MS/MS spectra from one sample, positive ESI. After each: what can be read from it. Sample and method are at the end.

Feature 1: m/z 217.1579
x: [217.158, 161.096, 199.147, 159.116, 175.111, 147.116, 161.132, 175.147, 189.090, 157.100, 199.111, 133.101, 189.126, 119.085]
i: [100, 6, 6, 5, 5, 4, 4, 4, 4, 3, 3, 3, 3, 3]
assignment: ["precursor", "C11H13O+", "C15H19+", "C12H15+", "C12H15O+", "C11H15+", "C12H17+", "C13H19+", null, "C12H13+", null, "C10H13+", "C13H17O+", "C9H11+"]
Result: Ion formula C15H21O+; adduct and structure open. tR 10.2 min.

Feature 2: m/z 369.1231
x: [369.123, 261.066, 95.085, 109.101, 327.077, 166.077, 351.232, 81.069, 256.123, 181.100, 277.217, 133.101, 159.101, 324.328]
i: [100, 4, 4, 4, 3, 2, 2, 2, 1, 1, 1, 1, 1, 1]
assignment: ["precursor", "C14H14O3P+", "C7H11+", "C8H13+", "C18H16O4P+", "C13H10+•", null, "C6H9+", "C20H16+•", "C14H13+", null, "C10H13+", null, null]
Result: Ion C21H22O4P+, likely [M+H]+ of C21H21O4P; structure open. Likely class: Organic phosphoric acids and derivatives. tR 10.0 min.
Candidates for C21H21O4P [M+H]+, with the chance of each: Tris(4-methylphenyl) phosphate, Cc1ccc(OP(=O)(Oc2ccc(C)cc2)Oc2ccc(C)cc2)cc1 0.29 | Tri-o-tolyl phosphate, Cc1ccccc1OP(=O)(Oc1ccccc1C)Oc1ccccc1C 0.20 | Tri-m-Tolyl Phosphate, Cc1cccc(OP(=O)(Oc2cccc(C)c2)Oc2cccc(C)c2)c1 0.13 | none of these 0.38

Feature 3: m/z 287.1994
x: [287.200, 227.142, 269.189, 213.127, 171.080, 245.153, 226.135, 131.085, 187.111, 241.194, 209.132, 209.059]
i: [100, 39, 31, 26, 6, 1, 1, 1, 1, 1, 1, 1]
assignment: ["precursor", "C16H19O+", "C19H25O+", "C15H17O+", "C12H11O+", null, null, null, null, null, null, null]
Result: Ion C19H27O2+, likely [M+H]+ of C19H26O2; structure open. Likely class: Prenol lipids. tR 8.8 min.
Candidates for C19H26O2 [M+H]+, with the chance of each: 19-Nor-4-hydroxyabieta-8,11,13-trien-7-one, CC(C)c1ccc2c(c1)C(=O)CC1C(C)(O)CCCC21C 0.40 | 1,12-dihydroxy-20-norabieta-5(10),8,11,13-tetraene, CC(C)c1cc2c(cc1O)C1=C(CC2)C(C)(C)CCC1O 0.10 | COc1cc2c(cc1C(C)C)C=C1C(C)(O)CCCC12C 0.06 | none of these 0.44

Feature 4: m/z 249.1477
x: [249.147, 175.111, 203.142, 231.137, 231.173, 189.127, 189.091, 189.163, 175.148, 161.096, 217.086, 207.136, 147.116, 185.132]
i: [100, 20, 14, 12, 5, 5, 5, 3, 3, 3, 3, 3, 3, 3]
assignment: ["precursor", "C12H15O+", "C14H19O+", "C15H19O2+", null, "C13H17O+", "C12H13O2+", null, "C13H19+", "C11H13O+", null, null, "C11H15+", "C14H17+"]
Result: Ion C15H21O3+, likely [M+H]+ of C15H20O3; structure open. Likely class: Prenol lipids. tR 7.5 min.

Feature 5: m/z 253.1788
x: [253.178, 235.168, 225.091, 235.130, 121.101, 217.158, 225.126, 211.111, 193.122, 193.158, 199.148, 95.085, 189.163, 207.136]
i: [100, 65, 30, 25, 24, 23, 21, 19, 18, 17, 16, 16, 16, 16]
assignment: ["precursor", "C15H23O2+", null, null, "C9H13+", "C15H21O+", null, null, "C12H17O2+", "C13H21O+", null, "C7H11+", "C14H21+", "C13H19O2+"]
Result: Ion C15H25O3+, likely [M+H]+ of C15H24O3; structure open. tR 7.9 min.

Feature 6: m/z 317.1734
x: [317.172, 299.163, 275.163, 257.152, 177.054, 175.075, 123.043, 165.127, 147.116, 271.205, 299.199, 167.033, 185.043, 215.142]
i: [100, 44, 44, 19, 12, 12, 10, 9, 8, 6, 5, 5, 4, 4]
assignment: ["precursor", "C19H23O3+", "C17H23O3+", "C17H21O2+", "C10H9O3+", "C11H11O2+", "C7H7O2+", "C11H17O+", "C11H15+", null, null, "C8H7O4+", null, "C15H19O+"]
Result: Ion formula C19H25O4+; adduct and structure open. tR 7.8 min.

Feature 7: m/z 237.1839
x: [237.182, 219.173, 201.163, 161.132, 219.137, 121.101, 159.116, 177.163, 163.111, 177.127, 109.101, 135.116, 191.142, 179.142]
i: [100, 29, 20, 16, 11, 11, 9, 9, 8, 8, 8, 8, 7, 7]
assignment: ["precursor", "C15H23O+", "C15H21+", "C12H17+", null, "C9H13+", "C12H15+", "C13H21+", "C11H15O+", "C12H17O+", "C8H13+", "C10H15+", "C13H19O+", "C12H19O+"]
Result: Ion formula C15H25O2+; adduct and structure open. tR 8.5 min.

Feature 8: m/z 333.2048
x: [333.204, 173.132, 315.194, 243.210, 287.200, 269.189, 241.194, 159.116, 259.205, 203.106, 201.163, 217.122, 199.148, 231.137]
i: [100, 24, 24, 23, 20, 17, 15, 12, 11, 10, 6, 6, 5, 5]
assignment: ["precursor", "C13H17+", "C20H27O3+", "C18H27+", "C19H27O2+", "C19H25O+", "C18H25+", "C12H15+", "C18H27O+", "C13H15O2+", "C15H21+", "C14H17O2+", "C15H19+", "C15H19O2+"]
Result: Ion formula C20H29O4+; adduct and structure open. tR 7.5 min.

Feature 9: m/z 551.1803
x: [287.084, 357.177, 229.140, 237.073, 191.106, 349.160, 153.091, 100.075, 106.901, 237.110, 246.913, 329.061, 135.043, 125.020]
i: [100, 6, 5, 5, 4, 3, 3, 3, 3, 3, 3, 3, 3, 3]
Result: Unknown. tR 7.7 min.

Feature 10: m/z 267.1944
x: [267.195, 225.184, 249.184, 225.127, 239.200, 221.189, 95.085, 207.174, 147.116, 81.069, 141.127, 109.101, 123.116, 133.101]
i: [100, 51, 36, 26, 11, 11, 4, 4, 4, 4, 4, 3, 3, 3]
assignment: ["precursor", "C14H25O2+", "C16H25O2+", null, "C15H27O2+", "C15H25O+", "C7H11+", "C14H23O+", "C11H15+", "C6H9+", "C9H17O+", "C8H13+", "C9H15+", "C10H13+"]
Result: Ion formula C16H27O3+; adduct and structure open. tR 8.8 min.

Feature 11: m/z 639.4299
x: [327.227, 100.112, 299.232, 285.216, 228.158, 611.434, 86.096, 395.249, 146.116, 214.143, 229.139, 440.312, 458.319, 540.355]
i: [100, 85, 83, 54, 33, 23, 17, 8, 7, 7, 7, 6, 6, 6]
assignment: ["C17H31N2O4+", "C6H14N+", "C16H31N2O3+", "C15H29N2O3+", "C12H22NO3+", "C32H59N4O7+", "C5H12N+", null, "C7H16NO2+", "C11H20NO3+", null, null, "C23H44N3O6+", null]
Result: Ion C33H59N4O8+, likely [M+H]+ of C33H58N4O8; structure open. Likely class: Peptidomimetics. tR 10.3 min.
Candidates for C33H58N4O8 [M+H]+, with the chance of each: Sporidesmolide-I, CC(C)CC1N=C(O)C(C(C)C)N=C(O)C(C(C)C)OC(=O)C(CC(C)C)N(C)C(=O)C(C(C)C)N=C(O)C(C(C)C)OC1=O 0.30 | CC(C)CC1NC(=O)C(C(C)C)NC(=O)CC(C)COC(=O)C(CC(C)C)N(C)C(=O)C(C(C)C)NC(=O)C(C(C)C)OC1=O 0.15 | none of these 0.55

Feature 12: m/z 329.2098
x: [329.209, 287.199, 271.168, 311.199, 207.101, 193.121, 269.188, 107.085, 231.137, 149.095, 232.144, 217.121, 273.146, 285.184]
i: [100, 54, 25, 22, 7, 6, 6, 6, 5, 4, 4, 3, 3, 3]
assignment: ["precursor", "C19H27O2+", "C18H23O2+", "C21H27O2+", "C12H15O3+", "C12H17O2+", "C19H25O+", "C8H11+", "C15H19O2+", "C10H13O+", null, "C14H17O2+", "C17H21O3+", "C19H25O2+"]
Result: Ion formula C21H29O3+; adduct and structure open. tR 9.8 min.

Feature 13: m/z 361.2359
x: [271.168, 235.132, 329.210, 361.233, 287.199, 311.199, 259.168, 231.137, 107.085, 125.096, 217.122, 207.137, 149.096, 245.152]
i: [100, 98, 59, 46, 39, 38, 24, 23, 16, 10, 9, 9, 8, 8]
assignment: ["C18H23O2+", "C14H19O3+", "C21H29O3+", "precursor", "C19H27O2+", "C21H27O2+", "C17H23O2+", "C15H19O2+", "C8H11+", "C8H13O+", "C14H17O2+", "C13H19O2+", "C10H13O+", "C16H21O2+"]
Result: Ion formula C22H33O4+; adduct and structure open. tR 9.8 min.

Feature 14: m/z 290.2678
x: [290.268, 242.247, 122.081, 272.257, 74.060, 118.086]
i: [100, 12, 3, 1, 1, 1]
assignment: ["precursor", "C15H32NO+", "C4H12NO3+", "C16H34NO2+", "C3H8NO+", "C5H12NO2+"]
Result: Ion C16H36NO3+, likely [M+H]+ of C16H35NO3; structure open. tR 7.5 min.

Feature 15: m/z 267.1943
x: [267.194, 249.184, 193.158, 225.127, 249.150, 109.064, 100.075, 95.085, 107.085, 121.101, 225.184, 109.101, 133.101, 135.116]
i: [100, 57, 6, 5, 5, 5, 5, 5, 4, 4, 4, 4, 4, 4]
assignment: ["precursor", "C16H25O2+", "C13H21O+", null, null, "C7H9O+", null, "C7H11+", "C8H11+", "C9H13+", "C14H25O2+", "C8H13+", "C10H13+", "C10H15+"]
Result: Ion C16H27O3+, likely [M+H]+ of C16H26O3; structure open. tR 8.0 min.
Candidates for C16H26O3 [M+H]+, with the chance of each: 9-(5-propylfuran-2-yl)nonanoic acid, CCCc1ccc(CCCCCCCCC(=O)O)o1 0.08 | 3,4-Dimethyl-5-propyl-2-furanheptanoic acid, CCCc1oc(CCCCCCC(=O)O)c(C)c1C 0.05 | none of these 0.87

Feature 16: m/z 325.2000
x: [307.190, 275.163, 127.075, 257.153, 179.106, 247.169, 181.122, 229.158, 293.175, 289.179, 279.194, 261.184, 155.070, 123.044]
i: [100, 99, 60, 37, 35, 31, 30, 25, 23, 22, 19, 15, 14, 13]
assignment: ["C18H27O4+", "C17H23O3+", "C7H11O2+", "C17H21O2+", "C11H15O2+", "C16H23O2+", "C11H17O2+", "C16H21O+", null, "C18H25O3+", "C17H27O3+", "C17H25O2+", "C8H11O3+", "C7H7O2+"]
Result: Ion formula C18H29O5+; adduct and structure open. tR 9.3 min.

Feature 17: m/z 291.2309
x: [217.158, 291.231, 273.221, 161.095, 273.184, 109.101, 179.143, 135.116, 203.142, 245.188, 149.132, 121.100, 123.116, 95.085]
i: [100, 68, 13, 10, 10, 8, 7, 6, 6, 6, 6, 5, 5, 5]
assignment: ["C15H21O+", "precursor", "C19H29O+", "C11H13O+", null, "C8H13+", "C12H19O+", "C10H15+", "C14H19O+", null, "C11H17+", "C9H13+", "C9H15+", "C7H11+"]
Result: Ion C19H31O2+, likely [M+H]+ of C19H30O2; structure open. tR 10.2 min.

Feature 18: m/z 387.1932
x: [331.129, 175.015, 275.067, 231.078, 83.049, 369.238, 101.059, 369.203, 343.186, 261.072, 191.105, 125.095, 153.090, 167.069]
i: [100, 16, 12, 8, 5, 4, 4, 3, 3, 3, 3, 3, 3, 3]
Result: No confident match or formula. tR 8.5 min.

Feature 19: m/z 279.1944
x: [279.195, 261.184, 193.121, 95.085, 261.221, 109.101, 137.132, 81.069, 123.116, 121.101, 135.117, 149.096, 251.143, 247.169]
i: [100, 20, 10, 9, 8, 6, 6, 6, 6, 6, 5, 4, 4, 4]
assignment: ["precursor", "C17H25O2+", "C12H17O2+", "C7H11+", null, "C8H13+", "C10H17+", "C6H9+", "C9H15+", "C9H13+", "C10H15+", "C10H13O+", null, "C16H23O2+"]
Result: Ion formula C17H27O3+; adduct and structure open. tR 9.0 min.

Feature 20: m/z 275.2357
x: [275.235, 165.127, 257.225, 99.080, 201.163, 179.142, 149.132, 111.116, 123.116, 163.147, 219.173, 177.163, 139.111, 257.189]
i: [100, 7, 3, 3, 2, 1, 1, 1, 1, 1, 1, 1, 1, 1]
assignment: ["precursor", "C11H17O+", "C19H29+", "C6H11O+", "C15H21+", "C12H19O+", "C11H17+", "C8H15+", "C9H15+", "C12H19+", "C15H23O+", "C13H21+", "C9H15O+", null]
Result: Ion formula C19H31O+; adduct and structure open. tR 10.5 min.

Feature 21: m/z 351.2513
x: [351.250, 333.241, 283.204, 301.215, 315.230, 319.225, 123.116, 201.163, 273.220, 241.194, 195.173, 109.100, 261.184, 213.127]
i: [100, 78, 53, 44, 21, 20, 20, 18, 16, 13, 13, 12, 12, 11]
assignment: ["precursor", "C21H33O3+", "C20H27O+", "C20H29O2+", "C21H31O2+", "C20H31O3+", "C9H15+", "C15H21+", "C19H29O+", "C18H25+", "C13H23O+", "C8H13+", "C17H25O2+", null]
Result: Ion formula C21H35O4+; adduct and structure open. Likely class: Prenol lipids. tR 10.0 min.

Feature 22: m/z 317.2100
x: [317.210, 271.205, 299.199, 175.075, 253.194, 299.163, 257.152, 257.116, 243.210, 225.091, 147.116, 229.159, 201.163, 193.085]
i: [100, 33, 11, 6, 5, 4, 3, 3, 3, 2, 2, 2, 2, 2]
assignment: ["precursor", "C19H27O+", "C20H27O2+", "C11H11O2+", "C19H25+", null, "C17H21O2+", null, "C18H27+", null, "C11H15+", null, "C15H21+", "C11H13O3+"]
Result: Ion formula C20H29O3+; adduct and structure open. tR 8.3 min.

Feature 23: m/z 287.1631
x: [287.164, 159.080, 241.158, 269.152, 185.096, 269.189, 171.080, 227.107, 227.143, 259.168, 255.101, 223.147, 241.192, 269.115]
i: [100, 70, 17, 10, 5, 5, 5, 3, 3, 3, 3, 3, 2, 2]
assignment: ["precursor", "C11H11O+", "C17H21O+", "C18H21O2+", "C13H13O+", null, "C12H11O+", "C15H15O2+", "C16H19O+", "C17H23O2+", null, null, null, null]
Result: Ion formula C18H23O3+; adduct and structure open. Likely class: Prenol lipids. tR 8.4 min.

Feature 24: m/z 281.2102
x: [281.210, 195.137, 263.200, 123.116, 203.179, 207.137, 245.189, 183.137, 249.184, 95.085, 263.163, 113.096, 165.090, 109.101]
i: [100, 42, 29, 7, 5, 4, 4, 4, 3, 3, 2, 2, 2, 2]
assignment: ["precursor", "C12H19O2+", "C17H27O2+", "C9H15+", "C15H23+", "C13H19O2+", "C17H25O+", "C11H19O2+", "C16H25O2+", "C7H11+", null, "C7H13O+", "C10H13O2+", "C8H13+"]
Result: Ion C17H29O3+, likely [M+H]+ of C17H28O3; structure open. tR 9.6 min.

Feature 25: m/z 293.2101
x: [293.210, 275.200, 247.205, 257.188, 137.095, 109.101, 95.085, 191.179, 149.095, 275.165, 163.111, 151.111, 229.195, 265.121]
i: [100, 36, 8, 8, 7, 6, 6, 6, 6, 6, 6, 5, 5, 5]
assignment: ["precursor", "C18H27O2+", "C17H27O+", "C18H25O+", "C9H13O+", "C8H13+", "C7H11+", "C14H23+", "C10H13O+", null, "C11H15O+", "C10H15O+", "C17H25+", null]
Result: Ion formula C18H29O3+; adduct and structure open. tR 8.7 min.

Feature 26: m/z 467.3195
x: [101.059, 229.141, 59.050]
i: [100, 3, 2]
assignment: ["C5H9O2+", null, null]
Result: Ion formula C23H47O9+; adduct and structure open. tR 8.0 min.

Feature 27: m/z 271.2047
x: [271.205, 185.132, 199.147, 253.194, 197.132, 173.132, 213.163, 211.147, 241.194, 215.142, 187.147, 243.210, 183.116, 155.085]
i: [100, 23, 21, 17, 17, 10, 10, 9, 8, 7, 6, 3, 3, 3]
assignment: ["precursor", "C14H17+", "C15H19+", "C19H25+", "C15H17+", "C13H17+", "C16H21+", "C16H19+", "C18H25+", "C15H19O+", "C14H19+", "C18H27+", "C14H15+", "C12H11+"]
Result: Ion formula C19H27O+; adduct and structure open. tR 8.3 min.

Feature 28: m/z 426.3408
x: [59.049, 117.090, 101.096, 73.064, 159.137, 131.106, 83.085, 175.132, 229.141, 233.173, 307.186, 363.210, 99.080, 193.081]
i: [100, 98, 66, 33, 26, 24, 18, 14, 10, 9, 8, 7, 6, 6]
assignment: ["C3H7O+", "C6H13O2+", "C6H13O+", "C4H9O+", "C9H19O2+", "C7H15O2+", "C6H11+", "C9H19O3+", null, "C12H25O4+", null, null, "C6H11O+", null]
Result: Ion C21H48NO7+, likely [M+NH4]+ of C21H44O7; structure open. Likely class: Organooxygen compounds. tR 8.5 min.
Candidates for C21H44O7 [M+NH4]+, with the chance of each: CC(O)COC(C)COC(C)COC(C)COC(C)COC(C)COC(C)C (in silico) 0.10 | CC(C)OC(C)COC(C)COC(C)COC(C)COC(C)COC(C)CO 0.05 | none of these 0.85

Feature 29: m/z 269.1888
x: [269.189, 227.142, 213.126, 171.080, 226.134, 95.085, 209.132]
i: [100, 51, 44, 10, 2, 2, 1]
assignment: ["precursor", "C16H19O+", "C15H17O+", "C12H11O+", null, null, null]
Result: Ion formula C19H25O+; adduct and structure open. tR 10.0 min.

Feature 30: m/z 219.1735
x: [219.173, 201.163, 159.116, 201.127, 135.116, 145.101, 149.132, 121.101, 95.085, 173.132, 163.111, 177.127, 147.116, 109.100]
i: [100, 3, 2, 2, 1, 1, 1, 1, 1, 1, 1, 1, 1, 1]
assignment: ["precursor", "C15H21+", "C12H15+", null, "C10H15+", "C11H13+", "C11H17+", "C9H13+", "C7H11+", "C13H17+", "C11H15O+", "C12H17O+", "C11H15+", "C8H13+"]
Result: Ion formula C15H23O+; adduct and structure open. tR 9.8 min.

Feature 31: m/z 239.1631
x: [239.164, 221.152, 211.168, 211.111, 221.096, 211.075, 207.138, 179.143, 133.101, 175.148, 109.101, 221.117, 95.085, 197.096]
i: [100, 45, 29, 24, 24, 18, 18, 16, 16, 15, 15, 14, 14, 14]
assignment: ["precursor", "C14H21O2+", "C13H23O2+", null, null, null, "C13H19O2+", "C12H19O+", "C10H13+", "C13H19+", "C8H13+", null, "C7H11+", null]
Result: Ion formula C14H23O3+; adduct and structure open. tR 8.1 min.

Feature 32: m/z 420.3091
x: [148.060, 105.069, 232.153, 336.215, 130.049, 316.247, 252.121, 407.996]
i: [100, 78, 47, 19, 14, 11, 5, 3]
assignment: ["C5H10NO4+", "C8H9+", "C11H22NO4+", "C19H30NO4+", "C5H8NO3+", "C17H34NO4+", "C13H18NO4+", null]
Result: Ion C25H42NO4+, likely [M+H]+ of C25H41NO4; structure open. Likely class: Carboxylic acids and derivatives. tR 8.6 min.

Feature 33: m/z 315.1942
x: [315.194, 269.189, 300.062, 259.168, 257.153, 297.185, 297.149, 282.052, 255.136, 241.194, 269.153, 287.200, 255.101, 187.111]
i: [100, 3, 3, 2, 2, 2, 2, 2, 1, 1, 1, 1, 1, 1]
assignment: ["precursor", "C19H25O+", null, "C17H23O2+", "C17H21O2+", null, null, null, "C17H19O2+", "C18H25+", "C18H21O2+", "C19H27O2+", null, "C13H15O+"]
Result: Ion formula C20H27O3+; adduct and structure open. tR 8.1 min.

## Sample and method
Source given for the study: environmental samples
Instrument: LTQ Orbitrap Elite
Material: sea spray aerosol on filter
Data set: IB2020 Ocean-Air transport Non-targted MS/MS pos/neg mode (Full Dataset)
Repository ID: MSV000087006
